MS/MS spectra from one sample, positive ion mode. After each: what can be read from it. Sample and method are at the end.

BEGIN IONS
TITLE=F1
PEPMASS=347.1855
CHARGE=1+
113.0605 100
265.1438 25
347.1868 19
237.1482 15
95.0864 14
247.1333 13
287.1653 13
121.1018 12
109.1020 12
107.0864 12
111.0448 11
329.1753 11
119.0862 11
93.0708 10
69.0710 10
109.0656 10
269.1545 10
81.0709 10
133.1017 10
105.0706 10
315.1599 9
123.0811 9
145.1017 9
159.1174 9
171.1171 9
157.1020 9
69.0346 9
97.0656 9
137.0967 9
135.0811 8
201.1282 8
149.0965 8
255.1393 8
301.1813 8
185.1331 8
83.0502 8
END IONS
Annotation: The ion is C20H27O5+. Confidence 1.00. RT = 10.0 min

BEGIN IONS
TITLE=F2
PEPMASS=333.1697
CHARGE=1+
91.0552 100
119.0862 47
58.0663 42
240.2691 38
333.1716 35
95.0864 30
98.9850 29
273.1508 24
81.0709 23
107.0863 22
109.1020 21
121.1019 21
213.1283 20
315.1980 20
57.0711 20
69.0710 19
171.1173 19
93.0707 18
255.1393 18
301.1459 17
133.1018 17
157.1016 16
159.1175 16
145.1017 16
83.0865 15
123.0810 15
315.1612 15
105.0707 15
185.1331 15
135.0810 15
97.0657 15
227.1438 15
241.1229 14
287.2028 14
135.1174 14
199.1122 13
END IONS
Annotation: Fragments: 273.1508 C17H21O3+, 119.0862 C9H11+, 95.0864 C7H11+, 91.0552 C7H7+. The ion is C19H25O5+. Confidence 0.99. RT = 10.1 min

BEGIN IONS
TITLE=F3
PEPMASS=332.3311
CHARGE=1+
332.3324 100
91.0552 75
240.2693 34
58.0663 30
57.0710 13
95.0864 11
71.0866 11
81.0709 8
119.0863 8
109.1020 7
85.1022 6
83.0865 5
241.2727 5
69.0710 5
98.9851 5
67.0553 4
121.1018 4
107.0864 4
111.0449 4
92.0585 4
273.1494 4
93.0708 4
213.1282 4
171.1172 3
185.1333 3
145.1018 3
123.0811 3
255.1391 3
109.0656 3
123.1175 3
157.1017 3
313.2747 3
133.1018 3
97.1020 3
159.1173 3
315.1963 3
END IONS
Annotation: Fragment formulas: 91.0552 C7H7+, 58.0663 C3H8N+, 57.0710 C4H9+. Benzyl-dimethyl-tetradecylammonium, CCCCCCCCCCCCCC[N+](C)(C)Cc1ccccc1 or a close isomer (C23H42N, [M]+). Confidence 0.92. RT = 10.1 min.
Ranked candidates for C23H42N [M]+: Benzyl-dimethyl-tetradecylammonium, CCCCCCCCCCCCCC[N+](C)(C)Cc1ccccc1, p=0.92; other, p=0.08

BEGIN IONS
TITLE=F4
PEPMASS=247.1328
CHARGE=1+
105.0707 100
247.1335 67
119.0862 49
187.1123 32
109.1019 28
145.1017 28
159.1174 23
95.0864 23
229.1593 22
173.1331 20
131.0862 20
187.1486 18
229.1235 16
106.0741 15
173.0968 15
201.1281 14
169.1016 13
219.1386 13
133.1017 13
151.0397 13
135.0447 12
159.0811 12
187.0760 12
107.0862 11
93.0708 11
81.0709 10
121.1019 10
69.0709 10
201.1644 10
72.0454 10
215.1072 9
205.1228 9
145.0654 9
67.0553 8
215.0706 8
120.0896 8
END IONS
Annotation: The ion is C15H19O3+. Confidence 1.00. RT = 10.1 min

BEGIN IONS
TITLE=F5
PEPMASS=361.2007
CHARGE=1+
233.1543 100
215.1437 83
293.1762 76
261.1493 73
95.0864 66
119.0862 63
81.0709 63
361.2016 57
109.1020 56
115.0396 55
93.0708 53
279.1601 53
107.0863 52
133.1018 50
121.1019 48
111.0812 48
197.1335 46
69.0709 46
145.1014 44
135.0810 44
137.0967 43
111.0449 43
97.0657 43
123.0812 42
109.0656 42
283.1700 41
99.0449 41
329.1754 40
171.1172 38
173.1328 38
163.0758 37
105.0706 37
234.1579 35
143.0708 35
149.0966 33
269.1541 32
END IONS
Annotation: The ion is C21H29O5+. Confidence 0.99. RT = 10.2 min

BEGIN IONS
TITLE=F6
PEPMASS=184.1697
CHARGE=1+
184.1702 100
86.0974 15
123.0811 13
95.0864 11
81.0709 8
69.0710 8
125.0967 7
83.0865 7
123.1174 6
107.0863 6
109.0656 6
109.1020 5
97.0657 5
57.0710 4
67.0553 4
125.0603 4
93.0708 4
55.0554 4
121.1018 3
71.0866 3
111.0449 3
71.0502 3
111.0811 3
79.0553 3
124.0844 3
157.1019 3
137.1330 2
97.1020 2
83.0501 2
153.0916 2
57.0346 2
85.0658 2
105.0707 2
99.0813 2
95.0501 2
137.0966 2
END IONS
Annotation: The ion is C11H22NO+. Confidence 0.99. RT = 10.2 min

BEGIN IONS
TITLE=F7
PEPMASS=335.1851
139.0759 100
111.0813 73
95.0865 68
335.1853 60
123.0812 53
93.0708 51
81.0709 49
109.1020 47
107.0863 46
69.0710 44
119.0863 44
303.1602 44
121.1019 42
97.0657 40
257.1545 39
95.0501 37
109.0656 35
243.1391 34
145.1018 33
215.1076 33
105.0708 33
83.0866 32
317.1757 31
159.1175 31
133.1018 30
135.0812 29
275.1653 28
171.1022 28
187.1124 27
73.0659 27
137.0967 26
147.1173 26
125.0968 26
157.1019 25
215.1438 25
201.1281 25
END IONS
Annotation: No annotation. RT = 10.3 min

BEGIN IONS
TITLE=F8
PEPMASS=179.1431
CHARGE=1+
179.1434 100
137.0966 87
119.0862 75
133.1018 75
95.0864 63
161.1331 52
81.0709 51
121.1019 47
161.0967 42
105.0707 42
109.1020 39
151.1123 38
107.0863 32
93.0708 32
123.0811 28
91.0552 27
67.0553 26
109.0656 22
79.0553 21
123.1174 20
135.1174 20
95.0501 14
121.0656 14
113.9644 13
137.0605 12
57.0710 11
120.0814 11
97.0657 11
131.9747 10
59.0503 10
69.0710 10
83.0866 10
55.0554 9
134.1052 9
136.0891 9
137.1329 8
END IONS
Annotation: Assigned ions: 161.1331 C12H17+, 137.0966 C9H13O+, 119.0862 C9H11+, 95.0864 C7H11+. Formula only (level 4): ion C12H19O+; adduct uncertain. RT = 10.3 min

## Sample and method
Source given for the study: environmental samples
Material: algae extract 5% in marine DOM
Method: laboratory 12
Extract: PPL solid-phase extraction
Title: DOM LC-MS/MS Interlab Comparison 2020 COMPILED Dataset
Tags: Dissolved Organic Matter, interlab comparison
